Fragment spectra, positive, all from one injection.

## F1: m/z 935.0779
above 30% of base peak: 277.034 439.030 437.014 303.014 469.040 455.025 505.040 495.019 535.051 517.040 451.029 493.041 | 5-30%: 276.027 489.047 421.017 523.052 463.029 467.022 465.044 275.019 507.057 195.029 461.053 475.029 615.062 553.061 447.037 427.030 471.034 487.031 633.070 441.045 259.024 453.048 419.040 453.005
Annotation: Ion C41H27O26+, likely [M+H]+ of C41H26O26; structure open. Retention 156 s.
Structure candidates for C41H26O26 [M+H]+, most likely first: Castalagin, O=C1OCC2OC(=O)c3cc(O)c(O)c(O)c3-c3c(O)c(O)c(O)c4c3C(=O)OC(C2OC(=O)c2cc(O)c(O)c(O)c2-c2c1cc(O)c(O)c2O)C1OC(=O)c2c-4c(O)c(O)c(O)c2C1O 48% | O=C1OCC2OC(=O)c3cc(O)c(O)c(O)c3-c3c(O)c(O)c(O)c4c3C(=O)OC(C2OC(=O)c2cc(O)c(O)c(O)c2-c2cc1c(O)c(O)c2O)C1OC(=O)c2c-4c(O)c(O)c(O)c2C1O 6% | O=C1OC2C(COC(=O)c3cc(O)c(O)c(O)c3-c3cc1c(O)c(O)c3O)OC(=O)c1cc(O)c(O)c(O)c1-c1c(O)c(O)c(O)c3c1C(=O)OC2C1OC(=O)c2c-3c(O)c(O)c(O)c2C1O 4% | not listed 42%
Assigned peaks: 615.062 C27H19O17+ | 553.061 C26H17O14+ | 535.051 C26H15O13+ | 523.052 C25H15O13+ | 507.057 C25H15O12+ | 505.040 C25H13O12+ | 493.041 C24H13O12+ | 489.047 C25H13O11+ | 469.040 C22H13O12+ | 465.044 C23H13O11+ | 461.053 C24H13O10+ | 455.025 C21H11O12+ | 453.048 C22H13O11+ | 441.045 C21H13O11+ | 439.030 C21H11O11+ | 427.030 C20H11O11+ | 277.034 C13H9O7+ | 276.027 C13H8O7+• | 275.019 C13H7O7+ | 259.024 C13H7O6+ | 195.029 C9H7O5+

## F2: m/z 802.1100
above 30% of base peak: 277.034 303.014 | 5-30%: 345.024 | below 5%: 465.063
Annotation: Ion C34H28NO22+, likely [M+NH4]+ of C34H24O22; structure open. Retention 161 s.
Structure candidates for C34H24O22 [M+NH4]+, most likely first: Pedunculagin, O=C1OCC2OC(O)C3OC(=O)c4cc(O)c(O)c(O)c4-c4c(cc(O)c(O)c4O)C(=O)OC3C2OC(=O)c2cc(O)c(O)c(O)c2-c2c1cc(O)c(O)c2O 53% | Casuariin, O=C1OCC(O)C(C2OC(=O)c3cc(O)c(O)c(O)c3-c3c(O)c(O)c(O)c4c3C(=O)OC2C4O)OC(=O)c2cc(O)c(O)c(O)c2-c2c1cc(O)c(O)c2O 8% | not listed 39%
Assigned peaks: 345.024 C16H9O9+ | 277.034 C13H9O7+

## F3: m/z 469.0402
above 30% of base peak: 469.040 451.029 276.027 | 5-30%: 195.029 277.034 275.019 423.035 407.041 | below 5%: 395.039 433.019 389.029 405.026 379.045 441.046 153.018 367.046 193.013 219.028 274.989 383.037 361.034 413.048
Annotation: Ion C22H13O12+, likely [M+H]+ of C22H12O12; structure open. Retention 186 s.
Assigned peaks: 469.040 C22H13O12+ (precursor) | 441.046 C21H13O11+ | 423.035 C21H11O10+ | 407.041 C21H11O9+ | 395.039 C20H11O9+ | 379.045 C20H11O8+ | 276.027 C13H8O7+• | 275.019 C13H7O7+ | 153.018 C7H5O4+

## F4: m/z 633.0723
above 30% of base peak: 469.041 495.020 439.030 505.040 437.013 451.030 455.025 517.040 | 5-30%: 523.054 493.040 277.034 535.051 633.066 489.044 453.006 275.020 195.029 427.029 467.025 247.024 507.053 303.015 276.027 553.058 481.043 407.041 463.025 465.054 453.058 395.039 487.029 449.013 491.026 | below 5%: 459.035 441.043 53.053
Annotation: Ion C27H21O18+, likely [M+H]+ of C27H20O18; structure open. Class: Tannins. Retention 186 s.
Structure candidates for C27H20O18 [M+H]+, most likely first: Castalin, O=C1OC(CO)C(O)C2OC(=O)c3c(c(O)c(O)c(O)c3-c3c(O)c(O)c(O)c4c3C(=O)OC2C4O)-c2c1cc(O)c(O)c2O 10% | O=C(O)c1c(-c2c(O)c(O)c(O)c3cc(C(O)C(O)C(O)CO)oc(=O)c23)c(O)c(O)c2oc(=O)c3cc(O)c(O)c(O)c3c12 (in silico) 3% | not listed 87%
Assigned peaks: 633.066 C27H21O18+ (precursor) | 535.051 C26H15O13+ | 523.054 C25H15O13+ | 505.040 C25H13O12+ | 493.040 C24H13O12+ | 489.044 C25H13O11+ | 481.043 C23H13O12+ | 469.041 C22H13O12+ | 455.025 C21H11O12+ | 439.030 C21H11O11+ | 427.029 C20H11O11+ | 407.041 C21H11O9+ | 395.039 C20H11O9+ | 277.034 C13H9O7+ | 276.027 C13H8O7+• | 275.020 C13H7O7+ | 247.024 C12H7O6+ | 195.029 C9H7O5+

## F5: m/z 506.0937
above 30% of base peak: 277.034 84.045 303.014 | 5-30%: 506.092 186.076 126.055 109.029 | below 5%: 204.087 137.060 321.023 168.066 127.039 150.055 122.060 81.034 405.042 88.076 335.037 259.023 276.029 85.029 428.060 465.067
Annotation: Formula only (level 4): ion C22H20NO13+; adduct uncertain. Retention 217 s.
Assigned peaks: 506.092 C22H20NO13+ (precursor) | 277.034 C13H9O7+ | 186.076 C8H12NO4+ | 137.060 C8H9O2+ | 109.029 C6H5O2+

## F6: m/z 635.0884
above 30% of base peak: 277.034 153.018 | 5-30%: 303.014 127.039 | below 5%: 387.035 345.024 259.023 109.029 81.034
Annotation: The ion is C27H23O18+. Class: Tannins. Retention 217 s.
Assigned peaks: 387.035 C18H11O10+ | 277.034 C13H9O7+ | 153.018 C7H5O4+ | 127.039 C6H7O3+

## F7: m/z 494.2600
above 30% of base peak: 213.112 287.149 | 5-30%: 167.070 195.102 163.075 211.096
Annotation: Ion C22H40NO11+, likely [M+NH4]+ of C22H36O11; structure open. Retention 229 s.
Assigned peaks: 287.149 C14H23O6+ | 213.112 C11H17O4+ | 211.096 C11H15O4+ | 195.102 C11H15O3+ | 167.070 C9H11O3+ | 163.075 C10H11O2+

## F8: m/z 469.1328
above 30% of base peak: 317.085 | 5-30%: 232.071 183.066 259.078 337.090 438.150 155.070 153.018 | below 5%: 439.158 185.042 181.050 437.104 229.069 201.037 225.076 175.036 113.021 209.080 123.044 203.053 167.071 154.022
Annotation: Ion C19H26NaO12+, likely [M+Na]+ of C19H26O12; structure open. Retention 235 s.
Assigned peaks: 337.090 C14H18NaO8+ | 317.085 C11H18NaO9+ | 259.078 C9H16NaO7+ | 232.071 C11H13NaO4+• | 183.066 C9H11O4+ | 155.070 C8H11O3+ | 153.018 C7H5O4+

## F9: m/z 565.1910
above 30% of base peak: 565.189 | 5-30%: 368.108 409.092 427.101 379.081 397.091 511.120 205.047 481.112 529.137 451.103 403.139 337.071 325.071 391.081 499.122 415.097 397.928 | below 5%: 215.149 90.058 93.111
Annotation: Ion C25H34NaO13+, likely [M+Na]+ of C25H34O13; structure open. Retention 239 s.
Structure candidates for C25H34O13 [M+Na]+, most likely first: COc1cc(C(O)C(CO)Oc2c(O)cc(CCCO)cc2OC2OC(CO)C(O)C(O)C2O)ccc1O 24% | not listed 76%
Assigned peaks: 565.189 C25H34NaO13+ (precursor) | 427.101 C22H19O9+ | 409.092 C22H17O8+ | 368.108 C15H21NaO9+• | 205.047 C9H10NaO4+

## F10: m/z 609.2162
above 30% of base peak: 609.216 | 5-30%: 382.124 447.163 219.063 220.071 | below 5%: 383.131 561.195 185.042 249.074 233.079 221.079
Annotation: Ion C27H38NaO14+, likely [M+Na]+ of C27H38O14; structure open. Retention 240 s.
Structure candidates for C27H38O14 [M+Na]+, most likely first: COc1cc(C(O)C(CO)Oc2c(OC)cc(CCCO)cc2OC2OC(CO)C(O)C(O)C2O)cc(OC)c1O (in silico) 8% | COc1cc(C(C)O)cc(OC)c1OC(CO)C(O)c1cc(OC)c(OC2OC(CO)C(O)C(O)C2O)c(OC)c1 (in silico) 6% | not listed 86%
Assigned peaks: 609.216 C27H38NaO14+ (precursor) | 561.195 C26H34NaO12+ | 447.163 C21H28NaO9+ | 383.131 C16H24NaO9+ | 382.124 C16H23NaO9+• | 220.071 C10H13NaO4+• | 219.063 C10H12NaO4+ | 185.042 C6H10NaO5+

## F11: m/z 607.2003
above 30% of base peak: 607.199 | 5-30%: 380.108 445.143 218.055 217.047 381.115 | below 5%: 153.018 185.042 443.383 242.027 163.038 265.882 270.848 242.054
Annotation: Ion C27H36NaO14+, likely [M+Na]+ of C27H36O14; structure open. Retention 245 s.
Assigned peaks: 607.199 C27H36NaO14+ (precursor) | 381.115 C16H22NaO9+ | 380.108 C16H21NaO9+• | 218.055 C10H11NaO4+• | 217.047 C10H10NaO4+ | 185.042 C6H10NaO5+ | 153.018 C7H5O4+

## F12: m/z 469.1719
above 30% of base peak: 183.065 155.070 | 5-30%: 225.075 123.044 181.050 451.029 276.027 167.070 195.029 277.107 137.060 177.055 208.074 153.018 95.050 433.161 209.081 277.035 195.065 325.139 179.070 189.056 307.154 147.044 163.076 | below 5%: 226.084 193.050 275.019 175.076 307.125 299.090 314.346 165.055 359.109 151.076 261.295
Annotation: Ion C22H29O11+, likely [M+H]+ of C22H28O11; structure open. Retention 246 s.
Structure candidates for C22H28O11 [M+H]+, most likely first: COc1cc(C(=O)C(CO)Oc2c(OC)cc(C(O)C(O)CO)cc2OC)cc(OC)c1O (in silico) 13% | not listed 87%
Assigned peaks: 307.154 C17H23O5+ | 277.107 C15H17O5+ | 277.035 C13H9O7+ | 276.027 C13H8O7+• | 225.075 C11H13O5+ | 209.081 C11H13O4+ | 195.065 C10H11O4+ | 195.029 C9H7O5+ | 193.050 C10H9O4+ | 183.065 C9H11O4+ | 181.050 C9H9O4+ | 179.070 C10H11O3+ | 177.055 C10H9O3+ | 175.076 C11H11O2+ | 167.070 C9H11O3+ | 163.076 C10H11O2+ | 155.070 C8H11O3+ | 153.018 C7H5O4+ | 147.044 C9H7O2+ | 137.060 C8H9O2+ | 123.044 C7H7O2+ | 95.050 C6H7O+

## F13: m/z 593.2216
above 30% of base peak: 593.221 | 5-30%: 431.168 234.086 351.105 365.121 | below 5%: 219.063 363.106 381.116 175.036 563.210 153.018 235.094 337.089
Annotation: Ion C27H38NaO13+, likely [M+Na]+ of C27H38O13; structure open. Retention 249 s.
Structure candidates for C27H38O13 [M+Na]+, most likely first: COc1cc(C(O)C(CO)Oc2c(OC)cc(CCCO)cc2OC)ccc1OC1OC(CO)C(O)C(O)C1O 43% | not listed 57%
Assigned peaks: 593.221 C27H38NaO13+ (precursor) | 563.210 C26H36NaO12+ | 431.168 C21H28NaO8+ | 381.116 C16H22NaO9+ | 365.121 C16H22NaO8+ | 363.106 C16H20NaO8+ | 351.105 C15H20NaO8+ | 337.089 C14H18NaO8+ | 235.094 C11H16NaO4+ | 234.086 C11H15NaO4+• | 219.063 C10H12NaO4+ | 175.036 C8H8NaO3+ | 153.018 C7H5O4+

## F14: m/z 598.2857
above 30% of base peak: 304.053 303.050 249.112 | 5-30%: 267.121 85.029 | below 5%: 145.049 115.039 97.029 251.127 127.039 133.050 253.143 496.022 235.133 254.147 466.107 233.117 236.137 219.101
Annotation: Ion C29H44NO12+, likely [M+NH4]+ of C29H40O12; structure open. Retention 252 s.
Assigned peaks: 303.050 C15H11O7+ | 249.112 C14H17O4+ | 145.049 C6H9O4+ | 115.039 C5H7O3+ | 85.029 C4H5O2+

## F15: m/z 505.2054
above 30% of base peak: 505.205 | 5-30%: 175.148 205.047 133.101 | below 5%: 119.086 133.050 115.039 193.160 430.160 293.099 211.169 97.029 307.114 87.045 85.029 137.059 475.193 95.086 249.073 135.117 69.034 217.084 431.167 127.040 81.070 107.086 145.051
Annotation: Ion C24H34NaO10+, likely [M+Na]+ of C24H34O10; structure open. Retention 257 s.
Structure candidates for C24H34O10 [M+Na]+, most likely first: COc1cc(C(O)C(CO)Oc2c(OC)cc(CCCO)cc2OC)ccc1OC(CO)CO 7% | COc1cc(CCCO)cc(OC(CO)C(O)c2cc(OC)c(OC(CO)CO)c(OC)c2)c1 3% | not listed 90%
Assigned peaks: 505.205 C24H34NaO10+ (precursor) | 430.160 C21H27NaO8+• | 307.114 C14H20NaO6+ | 293.099 C13H18NaO6+ | 211.169 C13H23O2+ | 205.047 C9H10NaO4+ | 193.160 C13H21O+ | 175.148 C13H19+ | 133.101 C10H13+ | 133.050 C5H9O4+ | 119.086 C9H11+ | 115.039 C5H7O3+ | 97.029 C5H5O2+ | 87.045 C4H7O2+ | 85.029 C4H5O2+

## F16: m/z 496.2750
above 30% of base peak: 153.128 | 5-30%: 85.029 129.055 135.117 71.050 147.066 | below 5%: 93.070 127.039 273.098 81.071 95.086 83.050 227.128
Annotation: Ion C22H42NO11+, likely [M+NH4]+ of C22H38O11; structure open. Retention 275 s.
Assigned peaks: 153.128 C10H17O+ | 147.066 C6H11O4+ | 135.117 C10H15+ | 129.055 C6H9O3+ | 85.029 C4H5O2+ | 71.050 C4H7O+

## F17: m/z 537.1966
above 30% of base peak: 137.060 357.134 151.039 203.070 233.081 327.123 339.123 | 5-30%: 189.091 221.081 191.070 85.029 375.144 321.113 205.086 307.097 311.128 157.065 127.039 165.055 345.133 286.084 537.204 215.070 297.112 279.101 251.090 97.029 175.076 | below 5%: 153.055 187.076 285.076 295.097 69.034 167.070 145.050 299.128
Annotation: The ion is C26H33O12+. Retention 276 s.
Assigned peaks: 537.204 C26H33O12+ (precursor) | 375.144 C20H23O7+ | 357.134 C20H21O6+ | 345.133 C19H21O6+ | 339.123 C20H19O5+ | 327.123 C19H19O5+ | 311.128 C19H19O4+ | 297.112 C18H17O4+ | 295.097 C18H15O4+ | 285.076 C16H13O5+ | 279.101 C18H15O3+ | 233.081 C13H13O4+ | 221.081 C12H13O4+ | 215.070 C13H11O3+ | 205.086 C12H13O3+ | 203.070 C12H11O3+ | 191.070 C11H11O3+ | 189.091 C12H13O2+ | 187.076 C12H11O2+ | 175.076 C11H11O2+ | 165.055 C9H9O3+ | 157.065 C11H9O+ | 153.055 C8H9O3+ | 151.039 C8H7O3+ | 137.060 C8H9O2+ | 127.039 C6H7O3+ | 97.029 C5H5O2+ | 85.029 C4H5O2+ | 69.034 C4H5O+

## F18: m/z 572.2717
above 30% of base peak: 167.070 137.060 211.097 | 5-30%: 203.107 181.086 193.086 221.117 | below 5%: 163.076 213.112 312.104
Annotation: Ion C27H42NO12+, likely [M+NH4]+ of C27H38O12; structure open. Retention 278 s.
Assigned peaks: 221.117 C13H17O3+ | 211.097 C11H15O4+ | 203.107 C13H15O2+ | 193.086 C11H13O3+ | 181.086 C10H13O3+ | 167.070 C9H11O3+ | 137.060 C8H9O2+

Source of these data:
Source: Quercus velutina
MS platform: Orbitrap Fusion
Material: leaf
Setting: botanical garden, adult live plants
Dataset: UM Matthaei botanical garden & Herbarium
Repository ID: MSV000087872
